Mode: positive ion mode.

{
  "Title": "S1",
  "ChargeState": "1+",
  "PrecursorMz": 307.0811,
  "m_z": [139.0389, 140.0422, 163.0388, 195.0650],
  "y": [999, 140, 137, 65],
  "ann": ["C7H7O3+", "", "C9H7O3+", "C10H11O4+"]
}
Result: [M+H]+, C15H14O7, Oc1cc(O)c2c(c1)OC(c1cc(O)c(O)c(O)c1)C(O)C2, Epigallocatechin [level 2]. Compound class: Phenylpropanoids and polyketides / Flavonoids. Observed at 55 s.

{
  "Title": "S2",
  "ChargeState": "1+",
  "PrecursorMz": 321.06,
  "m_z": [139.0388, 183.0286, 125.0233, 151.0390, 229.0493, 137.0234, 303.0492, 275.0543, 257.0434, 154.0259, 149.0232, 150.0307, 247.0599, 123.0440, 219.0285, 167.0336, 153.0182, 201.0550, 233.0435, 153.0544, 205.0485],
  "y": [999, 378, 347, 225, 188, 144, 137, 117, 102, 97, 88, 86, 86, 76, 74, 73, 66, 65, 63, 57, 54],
  "ann": ["C7H7O3+", "C8H7O5+", "C6H5O3+", "C8H7O3+", "C13H9O4+", "C7H5O3+", "C15H11O7+", "", "", "", "C8H5O3+", "", "C13H11O5+", "C7H7O2+", "", "", "", "C12H9O3+", "", "", ""]
}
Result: C15H12O8, [M+H]+: fuzhuanin A or an isomer (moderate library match). O=C(O)c1cc(C2Oc3cc(O)cc(O)c3CC2O)cc(=O)o1. Belongs to Benzopyrans. Observed at 62 s.

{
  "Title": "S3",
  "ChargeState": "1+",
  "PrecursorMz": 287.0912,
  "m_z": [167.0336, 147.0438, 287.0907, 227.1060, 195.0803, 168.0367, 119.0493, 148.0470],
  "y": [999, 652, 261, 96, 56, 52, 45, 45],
  "ann": ["C8H7O4+", "C9H7O2+", "precursor", "", "", "", "C8H7O+", ""]
}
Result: Neutral formula C16H14O5 ([M+H]+); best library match Sakuranetin, SMILES C1(=O)CC(c2ccc(O)cc2)Oc2cc(OC)cc(O)c21. Belongs to Flavonoids. Observed at 159 s.

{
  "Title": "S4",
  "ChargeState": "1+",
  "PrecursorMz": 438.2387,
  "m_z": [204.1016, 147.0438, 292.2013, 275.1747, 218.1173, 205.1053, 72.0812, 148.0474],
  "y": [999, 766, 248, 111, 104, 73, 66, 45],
  "ann": ["C12H14NO2+", "C9H7O2+", "C16H26N3O2+", "C16H23N2O2+", "", "", "C4H10N+", ""]
}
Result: C25H31N3O4, [M+H]+: Dicoumaroyl Spermidine or an isomer (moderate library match). O=C(C=Cc1ccc(O)cc1)NCCCCNCCCNC(=O)C=Cc1ccc(O)cc1. Class: Benzenoids > Benzene and substituted derivatives. Observed at 180 s.

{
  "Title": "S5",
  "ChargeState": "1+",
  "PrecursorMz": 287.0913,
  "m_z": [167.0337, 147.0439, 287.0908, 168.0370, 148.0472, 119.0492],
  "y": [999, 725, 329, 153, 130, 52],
  "ann": ["C8H7O4+", "C9H7O2+", "precursor", "", "", "C8H7O+"]
}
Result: Sakuranetin, C16H14O5, [M+H]+, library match (level 2). SMILES c1(C2CC(=O)c3c(O)cc(OC)cc3O2)ccc(O)cc1. Compound class: Phenylpropanoids and polyketides / Flavonoids. Observed at 246 s.

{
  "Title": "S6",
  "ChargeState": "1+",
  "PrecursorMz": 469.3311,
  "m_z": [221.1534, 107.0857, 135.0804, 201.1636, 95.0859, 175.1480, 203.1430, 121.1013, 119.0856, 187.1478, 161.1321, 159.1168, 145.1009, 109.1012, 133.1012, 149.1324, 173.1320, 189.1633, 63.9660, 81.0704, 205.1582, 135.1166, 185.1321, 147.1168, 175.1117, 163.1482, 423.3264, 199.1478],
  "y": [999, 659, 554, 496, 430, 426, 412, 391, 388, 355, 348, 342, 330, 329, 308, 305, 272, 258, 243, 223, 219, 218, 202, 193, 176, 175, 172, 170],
  "ann": ["C14H21O2+", "C8H11+", "C9H11O+", "C15H21+", "C7H11+", "C13H19+", "C14H19O+", "", "C9H11+", "C14H19+", "C12H17+", "C12H15+", "C11H13+", "C8H13+", "C10H13+", "C11H17+", "C13H17+", "C14H21+", "", "C6H9+", "C14H21O+", "C10H15+", "C14H17+", "C11H15+", "C12H15O+", "C12H19+", "C29H43O2+", "C15H19+"]
}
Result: Ion C30H45O4+; neutral C30H44O4, RDBE 9; structure open. Observed at 265 s.

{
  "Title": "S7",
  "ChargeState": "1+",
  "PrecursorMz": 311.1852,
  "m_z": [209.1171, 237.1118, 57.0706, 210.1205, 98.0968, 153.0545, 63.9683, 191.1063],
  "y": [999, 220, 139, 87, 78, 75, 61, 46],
  "ann": ["C13H16NNa+•", "C14H16NNaO+•", "C4H9+", "", "", "", "", "C12H15O2+"]
}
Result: Tentative: pranolium (C18H26NO2, [M+Na]+), CC(C)[N+](C)(C)CC(O)COc1cccc2ccccc12, or a close isomer. Compound class: Naphthalenes. Observed at 269 s.

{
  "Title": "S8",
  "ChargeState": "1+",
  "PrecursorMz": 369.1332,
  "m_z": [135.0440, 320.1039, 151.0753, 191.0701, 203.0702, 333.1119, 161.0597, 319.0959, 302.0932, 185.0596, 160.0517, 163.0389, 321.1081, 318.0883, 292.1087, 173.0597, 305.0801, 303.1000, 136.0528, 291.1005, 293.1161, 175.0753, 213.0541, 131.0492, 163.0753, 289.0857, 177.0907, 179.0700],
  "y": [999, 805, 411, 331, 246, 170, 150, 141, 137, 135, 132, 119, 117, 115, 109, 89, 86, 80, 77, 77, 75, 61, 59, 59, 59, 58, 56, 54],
  "ann": ["C8H7O2+ methylenedioxybenzyl or methoxybenzoyl", "C20H16O4+•", "C9H11O2+", "C11H11O3+", "C12H11O3+", "C21H17O4+", "C10H9O2+", "C20H15O4+", "C20H14O3+•", "C12H9O2+", "C10H8O2+•", "C9H7O3+ caffeoyl acylium", "", "", "C19H16O3+•", "C11H9O2+", "C19H13O4+", "", "", "", "", "", "C13H9O3+", "C9H7O+", "C10H11O2+", "C19H13O3+", "C11H13O2+", "C10H11O3+"]
}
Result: Neutral formula C21H20O6 ([M+H]+); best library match Kaerophyllin, SMILES COc1ccc(C=C2C(=O)OCC2Cc2ccc3c(c2)OCO3)cc1OC. Compound class: Lignans, neolignans and related compounds > Furanoid lignans. Observed at 282 s.

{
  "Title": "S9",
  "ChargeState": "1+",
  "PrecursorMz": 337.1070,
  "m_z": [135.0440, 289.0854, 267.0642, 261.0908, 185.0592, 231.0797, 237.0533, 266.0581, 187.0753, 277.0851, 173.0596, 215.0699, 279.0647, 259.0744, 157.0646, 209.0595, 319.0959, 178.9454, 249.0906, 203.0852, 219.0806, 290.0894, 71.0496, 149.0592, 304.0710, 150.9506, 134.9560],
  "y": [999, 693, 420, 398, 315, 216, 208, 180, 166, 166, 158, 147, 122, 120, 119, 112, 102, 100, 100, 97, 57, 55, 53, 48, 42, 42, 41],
  "ann": ["C8H7O2+", "C19H13O3+", "", "C18H13O2+", "C12H9O2+", "", "", "C16H10O4+•", "C12H11O2+", "", "C11H9O2+", "C13H11O3+", "C17H11O4+", "", "C11H9O+", "C14H9O2+", "C20H15O4+", "", "C17H13O2+", "C16H11+", "C16H11O+", "", "C4H7O+", "C9H9O2+", "", "", ""]
}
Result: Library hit: Sesamin; C20H18O6; [M+H-H2O]+; C1(c2ccc3c(c2)OCO3)OCC2C(c3ccc4c(c3)OCO4)OCC12. Belongs to Lignans, neolignans and related compounds / Furanoid lignans. Observed at 287 s.

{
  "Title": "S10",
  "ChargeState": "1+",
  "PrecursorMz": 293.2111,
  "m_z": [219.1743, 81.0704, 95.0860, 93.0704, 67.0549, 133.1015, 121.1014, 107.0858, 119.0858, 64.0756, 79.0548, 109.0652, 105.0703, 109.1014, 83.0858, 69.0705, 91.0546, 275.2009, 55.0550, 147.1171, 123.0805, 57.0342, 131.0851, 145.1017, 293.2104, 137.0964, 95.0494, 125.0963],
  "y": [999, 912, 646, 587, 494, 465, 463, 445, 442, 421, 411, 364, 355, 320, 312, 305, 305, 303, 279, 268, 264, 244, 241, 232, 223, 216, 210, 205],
  "ann": ["C15H23O+", "C6H9+", "C7H11+", "C7H9+", "C5H7+", "C10H13+", "", "C8H11+", "C9H11+", "", "C6H7+", "C7H9O+", "C8H9+", "C8H13+", "C6H11+", "C5H9+", "C7H7+", "C18H27O2+", "C4H7+", "C11H15+", "C8H11O+", "C3H5O+", "C10H11+", "C11H13+", "precursor", "C9H13O+", "C6H7O+", "C8H13O+"]
}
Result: The ion is best explained as C18H29O3+. Observed at 328 s.

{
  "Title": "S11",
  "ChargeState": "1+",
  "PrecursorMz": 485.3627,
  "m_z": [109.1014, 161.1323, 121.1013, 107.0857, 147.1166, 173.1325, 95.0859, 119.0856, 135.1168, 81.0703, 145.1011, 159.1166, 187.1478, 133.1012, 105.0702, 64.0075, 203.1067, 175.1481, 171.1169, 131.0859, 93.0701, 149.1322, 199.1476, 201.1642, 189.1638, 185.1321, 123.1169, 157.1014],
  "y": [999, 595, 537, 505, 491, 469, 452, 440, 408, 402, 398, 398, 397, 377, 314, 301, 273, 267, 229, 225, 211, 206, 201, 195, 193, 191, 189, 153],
  "ann": ["C8H13+", "C12H17+", "", "C8H11+", "C11H15+", "C13H17+", "C7H11+", "C9H11+", "C10H15+", "C6H9+", "C11H13+", "C12H15+", "C14H19+", "C10H13+", "C8H9+", "", "", "C13H19+", "C13H15+", "C10H11+", "C7H9+", "C11H17+", "C15H19+", "", "C14H21+", "", "C9H15+", "C12H13+"]
}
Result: Level 3: C31H48O4 | [M+H]+ | Methyl glycyrrhetinate or isomer | COC(=O)C1(C)CCC2(C)CCC3(C)C(=CC(=O)C4C5(C)CCC(O)C(C)(C)C5CCC43C)C2C1 Ambiguous: COC(=O)C1(C)CCC2(C)CCC3(C)C(=C2C1)CC(=O)C1C2(C)CCC(O)C(C)(C)C2CCC13C fits too. Compound class: Lipids and lipid-like molecules > Prenol lipids. Observed at 331 s.

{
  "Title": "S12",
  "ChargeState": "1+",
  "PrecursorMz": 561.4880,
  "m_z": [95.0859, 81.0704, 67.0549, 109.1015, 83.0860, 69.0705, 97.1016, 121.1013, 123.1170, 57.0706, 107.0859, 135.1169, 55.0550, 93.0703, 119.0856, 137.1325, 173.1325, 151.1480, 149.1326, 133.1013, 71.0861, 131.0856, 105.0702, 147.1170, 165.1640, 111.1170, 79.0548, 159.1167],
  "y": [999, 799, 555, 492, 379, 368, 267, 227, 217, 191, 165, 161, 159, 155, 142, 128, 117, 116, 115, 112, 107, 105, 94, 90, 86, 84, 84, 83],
  "ann": ["C7H11+", "C6H9+", "", "C8H13+", "C6H11+", "", "C7H13+", "", "C9H15+", "", "C8H11+", "C10H15+", "", "C7H9+", "C9H11+", "C10H17+", "C13H17+", "C11H19+", "C11H17+", "C10H13+", "", "C10H11+", "C8H9+", "C11H15+", "C12H21+", "C8H15+", "C6H7+", ""]
}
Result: Level 3: C18H32O2 | [2M+H]+ | FA 18:2 or isomer. Class: fatty acid. Observed at 365 s.

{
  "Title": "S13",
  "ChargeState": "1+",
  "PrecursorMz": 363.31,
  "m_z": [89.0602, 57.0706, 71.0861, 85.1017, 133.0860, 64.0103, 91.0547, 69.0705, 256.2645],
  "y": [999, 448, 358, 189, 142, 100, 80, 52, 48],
  "ann": ["", "C4H9+", "C5H11+", "C6H13+", "", "", "", "C5H9+", ""]
}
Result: Formula C20H42O5, ion [M+H]+. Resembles 3,6,9,12-Tetraoxatetracosan-1-ol (OCCOCCOCCOCCOCCCCCCCCCCCC) but not peak for peak; possibly an isomer. Branching and double-bond position are not determined by this spectrum. Observed at 407 s.

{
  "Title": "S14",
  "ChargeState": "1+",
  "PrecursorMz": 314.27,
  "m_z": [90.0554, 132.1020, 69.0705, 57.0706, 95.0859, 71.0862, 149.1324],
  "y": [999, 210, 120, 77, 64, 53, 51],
  "ann": ["C3H8NO2+", "", "C5H9+", "C4H9+", "C7H11+", "C5H11+", ""]
}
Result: Level 3: C18H35NO3 | [M+H]+ | CCCCCCCCCCCCCCC(=O)NC(C)C(=O)O or isomer Branching and double-bond position are not determined by this spectrum. Observed at 415 s.

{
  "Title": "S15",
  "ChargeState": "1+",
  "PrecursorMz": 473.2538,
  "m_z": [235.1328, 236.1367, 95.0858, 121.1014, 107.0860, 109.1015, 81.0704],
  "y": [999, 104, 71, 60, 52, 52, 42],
  "ann": ["C14H19O3+", "", "", "", "", "", ""]
}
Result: Tentative: Planaic acid (C27H36O7, [M+H]+), COc1cc(OC)cc(CCCCC)c1C(=O)Oc1cc(CCCCC)c(C(=O)O)c(OC)c1, or a close isomer. Belongs to Phenylpropanoids and polyketides > Depsides and depsidones. Observed at 453 s.

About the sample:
Source: Euphorbiaceae
Acquired on: Q-Exactive Plus
Preparation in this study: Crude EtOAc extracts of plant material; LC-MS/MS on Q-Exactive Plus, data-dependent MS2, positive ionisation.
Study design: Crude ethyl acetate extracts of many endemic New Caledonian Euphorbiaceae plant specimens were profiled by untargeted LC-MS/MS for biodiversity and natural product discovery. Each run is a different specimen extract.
Method: Q-Exactive Plus, ddMS2, positive mode
Material: plant crude extract
Setting: New Caledonia
Extract: ethyl acetate
Data set: New Caledonian Euphorbiaceae part2
Repository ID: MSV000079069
